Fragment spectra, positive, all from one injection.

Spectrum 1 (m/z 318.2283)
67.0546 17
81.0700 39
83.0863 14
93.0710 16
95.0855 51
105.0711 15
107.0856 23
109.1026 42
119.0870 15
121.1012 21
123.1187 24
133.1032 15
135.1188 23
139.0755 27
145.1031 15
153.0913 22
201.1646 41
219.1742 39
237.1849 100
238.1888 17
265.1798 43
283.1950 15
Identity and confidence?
Likely formula C16H28O5 ([M+NH4]+, ion C16H32NO5+). (p = 0.97). RT = 245 s.
Fragment ions: 265.1798 = C16H25O3+ (2 H2O + NH3 lost); 237.1849 = C15H25O2+ (CH7NO3 lost); 219.1742 = C15H23O+ (CH9NO4 lost); 201.1646 = C15H21+; 153.0913 = C9H13O2+; 139.0755 = C8H11O2+; 119.0870 = C9H11+; 109.1026 = C8H13+; 107.0856 = C8H11+; 105.0711 = C8H9+; 95.0855 = C7H11+; 93.0710 = C7H9+; 83.0863 = C6H11+; 81.0700 = C6H9+; 67.0546 = C5H7+

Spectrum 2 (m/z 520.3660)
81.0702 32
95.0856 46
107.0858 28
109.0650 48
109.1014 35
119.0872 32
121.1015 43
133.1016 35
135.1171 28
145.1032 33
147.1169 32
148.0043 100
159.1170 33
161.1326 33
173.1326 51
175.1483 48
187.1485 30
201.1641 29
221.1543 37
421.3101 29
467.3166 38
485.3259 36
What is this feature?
Ion formula C30H50NO6+; adduct and structure open. (p = 1.00). RT = 246 s.
Fragment ions: 485.3259 = C30H45O5+ (H2O + NH3 lost); 467.3166 = C30H43O4+ (2 H2O + NH3 lost); 421.3101 = C29H41O2+ (CH9NO4 lost); 221.1543 = C14H21O2+; 201.1641 = C15H21+; 187.1485 = C14H19+; 175.1483 = C13H19+; 173.1326 = C13H17+; 161.1326 = C12H17+; 159.1170 = C12H15+; 147.1169 = C11H15+; 135.1171 = C10H15+; 133.1016 = C10H13+; 119.0872 = C9H11+; 109.1014 = C8H13+; 109.0650 = C7H9O+; 107.0858 = C8H11+; 95.0856 = C7H11+; 81.0702 = C6H9+

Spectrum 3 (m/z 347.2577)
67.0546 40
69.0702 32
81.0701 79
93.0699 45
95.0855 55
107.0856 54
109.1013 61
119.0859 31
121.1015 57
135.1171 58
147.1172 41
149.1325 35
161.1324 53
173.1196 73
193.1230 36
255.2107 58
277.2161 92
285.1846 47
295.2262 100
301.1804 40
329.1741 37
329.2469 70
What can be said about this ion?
Ion formula C22H35O3+; adduct and structure open. (p = 1.00). RT = 243 s.
Fragment ions: 329.2469 = C22H33O2+ (H2O lost); 295.2262 = C18H31O3+ (C4H4 lost); 285.1846 = C19H25O2+ (C3H10O lost); 277.2161 = C18H29O2+ (C4H6O lost); 255.2107 = C19H27+ (C3H8O3 lost); 193.1230 = C12H17O2+; 161.1324 = C12H17+; 149.1325 = C11H17+; 147.1172 = C11H15+; 135.1171 = C10H15+; 119.0859 = C9H11+; 109.1013 = C8H13+; 107.0856 = C8H11+; 95.0855 = C7H11+; 93.0699 = C7H9+; 81.0701 = C6H9+; 69.0702 = C5H9+; 67.0546 = C5H7+

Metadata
Source: Mus musculus
MS platform: Q-Exactive
Preparation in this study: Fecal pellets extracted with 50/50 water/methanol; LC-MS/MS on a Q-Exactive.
Sample: time: collection 1; medium: high-fat diet; latitude and longitude as deposited: 32.84 N, 117.26 W; dose: 8 weeks; genotype: LDLR knockout; setting: In chamber; extract: 50/50 water/methanol; material: feces; treatment: intermittent hypoxia (IHH); cage: 1
Project: Mouse Fecal Metabolites
